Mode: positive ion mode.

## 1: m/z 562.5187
big peaks, 25-100%: [264.269 [C18H34N+]]
mid-size peaks, 5-25%: [149.060 [C9H9O2+],167.056,282.280 [C18H36NO+],475.005]
small peaks, 0-5%: [107.050,167.070,197.990,252.270 [C17H34N+],359.028,419.352 [C27H47O3+ loss of C9H21N],433.335,517.459,544.539]
Assignment: Level 3: Cer 18:1;O2/18:2 | C36H67NO3 | [M+H]+. Retention 1175 s.

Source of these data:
Acquired on: Q Exactive
Run details: run type: standard; material: lipid standard mix
Study: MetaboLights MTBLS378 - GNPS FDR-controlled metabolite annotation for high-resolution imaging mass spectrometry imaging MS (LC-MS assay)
Keywords: GNPS Metabolomics MetaboLights
Repository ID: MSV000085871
